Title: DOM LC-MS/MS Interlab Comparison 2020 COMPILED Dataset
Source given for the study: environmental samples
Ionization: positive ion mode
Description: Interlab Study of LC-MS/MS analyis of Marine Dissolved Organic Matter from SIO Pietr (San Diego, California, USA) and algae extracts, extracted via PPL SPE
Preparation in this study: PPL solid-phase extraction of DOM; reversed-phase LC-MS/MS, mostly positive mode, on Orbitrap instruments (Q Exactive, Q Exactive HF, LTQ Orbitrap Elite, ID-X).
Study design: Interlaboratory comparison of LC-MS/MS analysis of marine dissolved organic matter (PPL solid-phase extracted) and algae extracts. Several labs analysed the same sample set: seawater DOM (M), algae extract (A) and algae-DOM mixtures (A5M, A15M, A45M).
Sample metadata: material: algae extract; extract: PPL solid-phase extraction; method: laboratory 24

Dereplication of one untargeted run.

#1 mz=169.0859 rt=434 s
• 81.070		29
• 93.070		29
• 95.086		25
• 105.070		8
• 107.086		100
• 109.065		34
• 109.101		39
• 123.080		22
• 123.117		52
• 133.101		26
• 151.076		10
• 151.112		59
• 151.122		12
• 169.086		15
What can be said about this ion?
C9H13O3+; most likely C9H12O3 as [M+H]+. No structure assigned.
Fragment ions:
  81.070 = C6H9+ (loss of C3H4O3)
  93.070 = C7H9+ (loss of C2H4O3)
  95.086 = C7H11+ (loss of C2H2O3)
  105.070 = C8H9+ (loss of CH2O2 + H2O)
  107.086 = C8H11+ (loss of CH2O3)
  109.065 = C7H9O+ (loss of C2H4O2)
  123.080 = C8H11O+ (loss of CH2O2)
  151.076 = C9H11O2+ (loss of H2O)
  169.086 = C9H13O3+ (precursor)

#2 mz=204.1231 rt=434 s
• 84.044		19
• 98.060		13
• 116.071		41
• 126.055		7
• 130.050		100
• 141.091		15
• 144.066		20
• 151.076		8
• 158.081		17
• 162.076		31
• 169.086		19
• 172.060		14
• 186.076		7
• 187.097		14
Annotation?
The ion is C9H18NO4+. Class: Carboxylic acids and derivatives.
Fragment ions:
  84.044 = C4H6NO+
  98.060 = C5H8NO+
  116.071 = C5H10NO2+ (loss of C4H8O2)
  126.055 = C6H8NO2+ (loss of C3H10O2)
  130.050 = C5H8NO3+ (loss of C4H10O)
  141.091 = C8H13O2+ (loss of CH5NO2)
  144.066 = C6H10NO3+ (loss of C3H8O)
  151.076 = C9H11O2+ (loss of 2 H2O + NH3)
  158.081 = C7H12NO3+ (loss of C2H6O)
  162.076 = C6H12NO4+ (loss of C3H6)
  169.086 = C9H13O3+ (loss of H2O + NH3)
  187.097 = C9H15O4+ (loss of NH3)

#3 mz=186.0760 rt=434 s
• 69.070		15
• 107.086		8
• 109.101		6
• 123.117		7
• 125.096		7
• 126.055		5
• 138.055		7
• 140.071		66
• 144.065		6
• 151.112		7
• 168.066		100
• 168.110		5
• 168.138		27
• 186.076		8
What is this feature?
The ion is C8H12NO4+.
Fragment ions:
  69.070 = C5H9+
  126.055 = C6H8NO2+ (loss of C2H4O2)
  138.055 = C7H8NO2+ (loss of CH4O2)
  140.071 = C7H10NO2+ (loss of CH2O2)
  144.065 = C6H10NO3+ (loss of C2H2O)
  168.066 = C8H10NO3+ (loss of H2O)
  186.076 = C8H12NO4+ (precursor)

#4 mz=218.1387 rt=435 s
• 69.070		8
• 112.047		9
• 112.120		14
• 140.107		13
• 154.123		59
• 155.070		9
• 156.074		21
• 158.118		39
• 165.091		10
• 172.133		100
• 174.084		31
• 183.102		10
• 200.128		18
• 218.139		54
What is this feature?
The ion is C10H20NO4+. Class: Carboxylic acids and derivatives.
Fragment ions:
  69.070 = C5H9+
  140.107 = C8H14NO+ (loss of C2H6O3)
  154.123 = C9H16NO+ (loss of CH2O2 + H2O)
  155.070 = C8H11O3+ (loss of C2H9NO)
  158.118 = C8H16NO2+ (loss of C2H4O2)
  165.091 = C10H13O2+ (loss of 2 H2O + NH3)
  172.133 = C9H18NO2+ (loss of CH2O2)
  183.102 = C10H15O3+ (loss of H2O + NH3)
  200.128 = C10H18NO3+ (loss of H2O)
  218.139 = C10H20NO4+ (precursor)

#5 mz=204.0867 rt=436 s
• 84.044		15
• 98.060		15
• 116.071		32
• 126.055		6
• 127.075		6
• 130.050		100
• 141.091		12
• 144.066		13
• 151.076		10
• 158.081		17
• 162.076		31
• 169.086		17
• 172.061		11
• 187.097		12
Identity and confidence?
The ion is C8H14NO5+. Class: Carboxylic acids and derivatives.
Fragment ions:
  84.044 = C4H6NO+
  98.060 = C5H8NO+
  116.071 = C5H10NO2+ (loss of C3H4O3)
  126.055 = C6H8NO2+ (loss of C2H6O3)
  127.075 = C7H11O2+ (loss of CH3NO3)
  130.050 = C5H8NO3+ (loss of C3H6O2)
  144.066 = C6H10NO3+ (loss of C2H4O2)
  158.081 = C7H12NO3+ (loss of CH2O2)
  162.076 = C6H12NO4+ (loss of C2H2O)
  172.061 = C7H10NO4+ (loss of CH4O)

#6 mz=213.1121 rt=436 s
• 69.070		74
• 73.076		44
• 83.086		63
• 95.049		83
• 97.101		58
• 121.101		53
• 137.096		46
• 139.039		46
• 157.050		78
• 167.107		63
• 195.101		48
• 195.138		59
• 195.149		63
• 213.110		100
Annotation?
The ion is C11H17O4+.
Fragment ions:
  69.070 = C5H9+
  83.086 = C6H11+
  95.049 = C6H7O+
  97.101 = C7H13+
  137.096 = C9H13O+ (loss of C2H4O3)
  139.039 = C7H7O3+ (loss of C4H10O)
  157.050 = C7H9O4+ (loss of C4H8)
  167.107 = C10H15O2+ (loss of CH2O2)
  195.101 = C11H15O3+ (loss of H2O)
  213.110 = C11H17O4+ (precursor)

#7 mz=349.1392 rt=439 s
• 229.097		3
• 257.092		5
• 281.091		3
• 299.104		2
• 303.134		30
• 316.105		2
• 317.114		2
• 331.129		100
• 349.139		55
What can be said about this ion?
C17H21N2O6+; most likely C17H20N2O6 as [M+H]+. No structure assigned.
Fragment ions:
  257.092 = C14H13N2O3+ (loss of C3H8O3)
  303.134 = C16H19N2O4+ (loss of CH2O2)
  331.129 = C17H19N2O5+ (loss of H2O)
  349.139 = C17H21N2O6+ (precursor)

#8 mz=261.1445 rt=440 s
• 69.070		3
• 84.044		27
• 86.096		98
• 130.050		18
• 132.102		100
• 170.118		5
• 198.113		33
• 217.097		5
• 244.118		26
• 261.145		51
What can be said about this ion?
C11H20N2O5, seen as [M+H]+. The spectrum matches gamma-Glutamylleucine, CC(C)CC(N=C(O)CCC(N)C(=O)O)C(=O)O (MSI level 2). A positional isomer or stereoisomer could give the same spectrum.
Fragment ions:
  84.044 = C4H6NO+
  86.096 = C5H12N+
  130.050 = C5H8NO3+
  132.102 = C6H14NO2+
  170.118 = C9H16NO2+ (loss of C2H5NO3)
  198.113 = C10H16NO3+ (loss of CH5NO2)
  244.118 = C11H18NO5+ (loss of NH3)
  261.145 = C11H21N2O5+ (precursor)

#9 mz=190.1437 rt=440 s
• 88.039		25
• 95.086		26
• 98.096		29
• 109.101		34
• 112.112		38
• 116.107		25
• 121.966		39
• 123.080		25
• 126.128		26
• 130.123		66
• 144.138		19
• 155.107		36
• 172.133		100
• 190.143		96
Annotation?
The ion is C9H20NO3+.
Fragment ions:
  88.039 = C3H6NO2+
  95.086 = C7H11+ (loss of C2H9NO3)
  98.096 = C6H12N+ (loss of C3H8O3)
  109.101 = C8H13+ (loss of CH7NO3)
  112.112 = C7H14N+ (loss of C2H6O3)
  116.107 = C6H14NO+ (loss of C3H6O2)
  123.080 = C8H11O+ (loss of CH9NO2)
  126.128 = C8H16N+ (loss of CH2O2 + H2O)
  130.123 = C7H16NO+ (loss of C2H4O2)
  144.138 = C8H18NO+ (loss of CH2O2)
  155.107 = C9H15O2+ (loss of H2O + NH3)
  172.133 = C9H18NO2+ (loss of H2O)
  190.143 = C9H20NO3+ (precursor)

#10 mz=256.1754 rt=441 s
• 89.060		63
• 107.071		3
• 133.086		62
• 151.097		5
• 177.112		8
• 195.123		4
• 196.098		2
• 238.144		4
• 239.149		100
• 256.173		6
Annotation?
C10H22O6, seen as [M+NH4]+; assigned to pentaethylene glycol, OCCOCCOCCOCCOCCO.
Fragment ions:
  89.060 = C4H9O2+
  133.086 = C6H13O3+
  151.097 = C6H15O4+
  177.112 = C8H17O4+ (loss of C2H9NO2)
  195.123 = C8H19O5+ (loss of C2H7NO)
  239.149 = C10H23O6+ (loss of NH3)
  256.173 = C10H26NO6+ (precursor)
Possible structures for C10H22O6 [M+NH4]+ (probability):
  pentaethylene glycol, OCCOCCOCCOCCOCCO 0.91
  none of these 0.09

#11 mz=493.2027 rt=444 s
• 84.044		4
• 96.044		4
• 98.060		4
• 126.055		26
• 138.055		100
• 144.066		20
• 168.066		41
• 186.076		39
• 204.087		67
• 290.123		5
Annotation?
The ion is C20H33N2O12+. Class: Organooxygen compounds.
Fragment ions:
  126.055 = C6H8NO2+
  138.055 = C7H8NO2+
  144.066 = C6H10NO3+
  168.066 = C8H10NO3+
  186.076 = C8H12NO4+
  204.087 = C8H14NO5+
  290.123 = C12H20NO7+

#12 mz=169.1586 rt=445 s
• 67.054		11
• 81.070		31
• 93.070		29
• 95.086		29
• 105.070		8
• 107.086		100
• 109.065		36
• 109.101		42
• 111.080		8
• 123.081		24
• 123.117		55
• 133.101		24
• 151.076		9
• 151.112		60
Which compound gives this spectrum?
C11H21O+; most likely C11H20O as [M+H]+. No structure assigned.
Fragment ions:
  67.054 = C5H7+
  81.070 = C6H9+ (loss of C5H12O)
  95.086 = C7H11+ (loss of C4H10O)
  107.086 = C8H11+ (loss of C3H10O)
  109.101 = C8H13+ (loss of C3H8O)
  111.080 = C7H11O+ (loss of C4H10)
  123.117 = C9H15+ (loss of C2H6O)

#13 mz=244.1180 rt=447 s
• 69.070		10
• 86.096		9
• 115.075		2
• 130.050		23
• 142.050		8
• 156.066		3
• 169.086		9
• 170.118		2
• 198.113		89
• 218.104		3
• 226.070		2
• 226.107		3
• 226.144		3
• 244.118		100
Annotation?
The ion is C11H18NO5+. Class: Carboxylic acids and derivatives.
Fragment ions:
  69.070 = C5H9+
  86.096 = C5H12N+
  130.050 = C5H8NO3+
  142.050 = C6H8NO3+
  169.086 = C9H13O3+ (loss of C2H5NO2)
  198.113 = C10H16NO3+ (loss of CH2O2)
  244.118 = C11H18NO5+ (precursor)

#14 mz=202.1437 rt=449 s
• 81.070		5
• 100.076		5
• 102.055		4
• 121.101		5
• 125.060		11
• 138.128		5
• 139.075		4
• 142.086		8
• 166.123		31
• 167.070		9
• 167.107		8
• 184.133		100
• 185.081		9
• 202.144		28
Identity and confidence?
C10H20NO3+; most likely C10H19NO3 as [M+H]+. No structure assigned.
Fragment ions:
  81.070 = C6H9+
  100.076 = C5H10NO+
  125.060 = C7H9O2+ (loss of C3H11NO)
  138.128 = C9H16N+ (loss of CH2O2 + H2O)
  142.086 = C7H12NO2+ (loss of C3H8O)
  166.123 = C10H16NO+ (loss of 2 H2O)
  167.107 = C10H15O2+ (loss of H2O + NH3)
  184.133 = C10H18NO2+ (loss of H2O)
  202.144 = C10H20NO3+ (precursor)
Possible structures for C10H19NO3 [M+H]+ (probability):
  4-amino-5-oxodecanoic acid, CCCCCC(=O)C(N)CCC(=O)O 0.23
  8(S)-Amino-2(R)-methyl-7-oxononanoic acid, CC(N)C(=O)CCCCC(C)C(=O)O 0.04
  none of these 0.73

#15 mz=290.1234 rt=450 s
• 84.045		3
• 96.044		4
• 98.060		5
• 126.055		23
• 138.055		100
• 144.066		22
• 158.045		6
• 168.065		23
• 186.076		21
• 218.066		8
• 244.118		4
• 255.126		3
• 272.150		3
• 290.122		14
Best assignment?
The ion is C12H20NO7+.
Fragment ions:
  98.060 = C5H8NO+
  126.055 = C6H8NO2+
  138.055 = C7H8NO2+
  144.066 = C6H10NO3+
  158.045 = C6H8NO4+
  168.065 = C8H10NO3+
  186.076 = C8H12NO4+
  218.066 = C8H12NO6+ (loss of C4H8O)
  290.122 = C12H20NO7+ (precursor)
Possible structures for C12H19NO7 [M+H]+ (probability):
  C=C(C)C(=O)OC1OC(CO)C(O)C(O)C1NC(C)=O 0.13
  CC(=O)N(C(=O)C1CC1)C1C(O)OC(CO)C(O)C1O (in silico) 0.04
  C=C(C)C(=O)OCC1OC(O)C(NC(C)=O)C(O)C1O 0.03
  none of these 0.80

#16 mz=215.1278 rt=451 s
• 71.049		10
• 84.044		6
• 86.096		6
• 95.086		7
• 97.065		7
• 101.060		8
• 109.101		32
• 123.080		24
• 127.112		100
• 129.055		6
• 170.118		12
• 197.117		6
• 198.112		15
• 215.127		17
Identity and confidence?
C11H19O4+; most likely C11H18O4 as [M+H]+. No structure assigned.
Fragment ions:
  71.049 = C4H7O+
  95.086 = C7H11+
  97.065 = C6H9O+
  101.060 = C5H9O2+
  109.101 = C8H13+
  123.080 = C8H11O+ (loss of C3H8O3)
  127.112 = C8H15O+ (loss of C3H4O3)
  129.055 = C6H9O3+ (loss of C5H10O)
  197.117 = C11H17O3+ (loss of H2O)
  215.127 = C11H19O4+ (precursor)

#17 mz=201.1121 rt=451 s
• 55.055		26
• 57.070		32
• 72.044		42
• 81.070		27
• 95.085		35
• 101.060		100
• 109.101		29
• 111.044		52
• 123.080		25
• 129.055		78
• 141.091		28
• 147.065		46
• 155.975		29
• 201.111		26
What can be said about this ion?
The ion is C10H17O4+.
Fragment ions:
  55.055 = C4H7+
  57.070 = C4H9+
  81.070 = C6H9+
  95.085 = C7H11+
  101.060 = C5H9O2+
  109.101 = C8H13+ (loss of C2H4O4)
  111.044 = C6H7O2+ (loss of C4H10O2)
  123.080 = C8H11O+ (loss of C2H6O3)
  129.055 = C6H9O3+ (loss of C4H8O)
  141.091 = C8H13O2+ (loss of C2H4O2)
  147.065 = C6H11O4+ (loss of C4H6)
  201.111 = C10H17O4+ (precursor)

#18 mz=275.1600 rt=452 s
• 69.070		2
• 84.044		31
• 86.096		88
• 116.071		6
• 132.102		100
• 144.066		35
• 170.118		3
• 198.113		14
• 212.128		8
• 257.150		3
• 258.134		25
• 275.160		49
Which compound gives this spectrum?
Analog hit: gamma-Glutamylleucine | CC(C)CC(N=C(O)CCC(N)C(=O)O)C(=O)O | [M+H]+ | delta +14.0157 | +CH2. Ion C12H23N2O5+, neutral C12H22N2O5. Suggests one more CH2 (methylated form or homolog).
Fragment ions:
  84.044 = C4H6NO+
  86.096 = C5H12N+
  116.071 = C5H10NO2+
  132.102 = C6H14NO2+
  144.066 = C6H10NO3+
  170.118 = C9H16NO2+
  198.113 = C10H16NO3+ (loss of C2H7NO2)
  212.128 = C11H18NO3+ (loss of CH5NO2)
  257.150 = C12H21N2O4+ (loss of H2O)
  258.134 = C12H20NO5+ (loss of NH3)
  275.160 = C12H23N2O5+ (precursor)

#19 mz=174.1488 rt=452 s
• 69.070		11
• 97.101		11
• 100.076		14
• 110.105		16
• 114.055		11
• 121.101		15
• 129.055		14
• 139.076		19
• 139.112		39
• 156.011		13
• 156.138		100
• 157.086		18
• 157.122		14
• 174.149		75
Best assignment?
The ion is C9H20NO2+.
Fragment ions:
  69.070 = C5H9+
  97.101 = C7H13+ (loss of C2H7NO2)
  100.076 = C5H10NO+ (loss of C4H10O)
  139.112 = C9H15O+ (loss of H2O + NH3)
  156.138 = C9H18NO+ (loss of H2O)
  157.122 = C9H17O2+ (loss of NH3)
  174.149 = C9H20NO2+ (precursor)

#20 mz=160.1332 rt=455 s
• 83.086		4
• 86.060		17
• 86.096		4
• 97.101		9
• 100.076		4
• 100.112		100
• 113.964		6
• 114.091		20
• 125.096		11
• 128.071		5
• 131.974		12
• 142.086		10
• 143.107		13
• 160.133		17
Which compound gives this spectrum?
The ion is C8H18NO2+.
Fragment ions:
  86.060 = C4H8NO+ (loss of C4H10O)
  86.096 = C5H12N+ (loss of C3H6O2)
  97.101 = C7H13+ (loss of CH5NO2)
  100.076 = C5H10NO+ (loss of C3H8O)
  100.112 = C6H14N+ (loss of C2H4O2)
  114.091 = C6H12NO+ (loss of C2H6O)
  125.096 = C8H13O+ (loss of H2O + NH3)
  143.107 = C8H15O2+ (loss of NH3)
  160.133 = C8H18NO2+ (precursor)
